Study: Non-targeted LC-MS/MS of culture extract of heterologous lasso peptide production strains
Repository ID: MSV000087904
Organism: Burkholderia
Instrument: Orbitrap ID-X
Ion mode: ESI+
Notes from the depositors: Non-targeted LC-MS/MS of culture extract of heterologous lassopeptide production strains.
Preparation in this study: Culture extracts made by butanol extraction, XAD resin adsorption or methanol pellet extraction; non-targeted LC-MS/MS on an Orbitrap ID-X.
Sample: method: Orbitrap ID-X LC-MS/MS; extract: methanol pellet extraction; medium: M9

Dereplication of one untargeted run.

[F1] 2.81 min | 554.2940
86.0962;30.7 [C5H12N+]
110.0711;25.2 [C5H8N3+]
156.0768;100.0 [C6H10N3O2+]
187.1080;30.7 [C8H15N2O3+]
209.1035;11.0 [C9H13N4O2+]
215.1032;22.0
227.1143;50.5 [C9H15N4O3+]
328.1880;11.3
340.1985;7.9 [C15H26N5O4+]
554.2972;12.0 [C24H40N7O8+ (precursor)]
-> Ion C24H40N7O8+, likely [M+H]+ of C24H39N7O8; structure open. Likely class: Carboxylic acids and derivatives.

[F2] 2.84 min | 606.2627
84.0443;19.3 [C4H6NO+]
140.0706;35.8 [C7H10NO2+]
181.0607;15.9 [C8H9N2O3+]
203.1030;85.8 [C8H15N2O4+]
217.0825;56.0 [C8H13N2O5+]
231.0986;62.0
243.1350;25.8
245.0775;100.0 [C9H13N2O6+]
346.1256;65.8
475.1698;21.0 [C23H27N2O9+]
-> Ion C24H40N5O13+, likely [M+H]+ of C24H39N5O13; structure open.

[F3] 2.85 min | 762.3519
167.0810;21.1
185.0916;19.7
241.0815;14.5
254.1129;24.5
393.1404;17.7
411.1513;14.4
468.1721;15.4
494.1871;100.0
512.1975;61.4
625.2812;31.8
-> Unknown.

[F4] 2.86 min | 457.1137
69.0334;10.6 [C4H5O+]
81.0334;30.2 [C5H5O+]
98.9842;13.3 [H4O4P+]
99.0439;18.9 [C5H7O2+]
117.0543;16.8 [C5H9O3+]
243.0884;100.0
341.1251;18.0 [C15H22N2O5P+]
359.1356;60.0 [C17H19N4O5+ (loss of H3PO4)]
414.1067;9.9 [C16H21N3O8P+ (loss of HNCO)]
439.1030;29.8 [C17H20N4O8P+ (loss of H2O)]
-> flavin mononucleotide, C17H21N4O9P, [M+H]+, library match (level 2). SMILES Cc1cc2nc3c(=O)[nH]c(=O)nc-3n(CC(O)C(O)C(O)COP(=O)(O)O)c2cc1C

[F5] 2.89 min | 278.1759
70.0651;4.1 [C4H8N+]
91.0541;100.0 [C7H7+]
97.0647;92.0 [C6H9O+]
125.0597;71.5 [C7H9O2+]
136.1120;20.1 [C9H14N+]
143.0704;56.6 [C7H11O3+]
278.1774;8.4 [C16H24NO3+ (precursor)]
-> The ion is C16H24NO3+. Likely class: Benzene and substituted derivatives.
Structure candidates for C16H24NO3 [M]+, most likely first: 0.14 C[N+](C)(CCCC(=O)CCC(=O)O)Cc1ccccc1 (in silico) | 0.86 none of these

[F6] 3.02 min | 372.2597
89.0596;100.0 [C4H9O2+]
133.0860;62.5 [C6H13O3+]
177.1123;8.2 [C8H17O4+]
327.2026;12.1 [C14H31O8+ (loss of C2H7N)]
-> Ion C16H38NO8+, likely [M+NH4]+ of C16H34O8; structure open. Likely class: Organooxygen compounds.
Structure candidates for C16H34O8 [M+NH4]+, most likely first: 0.30 CCOCCOCCOCCOCCOCCOCCOCCO | 0.70 none of these

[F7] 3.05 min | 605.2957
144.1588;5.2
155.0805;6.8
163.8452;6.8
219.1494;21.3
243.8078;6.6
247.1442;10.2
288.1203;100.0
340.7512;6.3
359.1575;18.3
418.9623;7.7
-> Unknown.

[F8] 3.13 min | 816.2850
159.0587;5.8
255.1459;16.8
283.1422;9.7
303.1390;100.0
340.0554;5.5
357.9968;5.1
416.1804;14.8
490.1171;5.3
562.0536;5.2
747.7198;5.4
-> Unassigned.
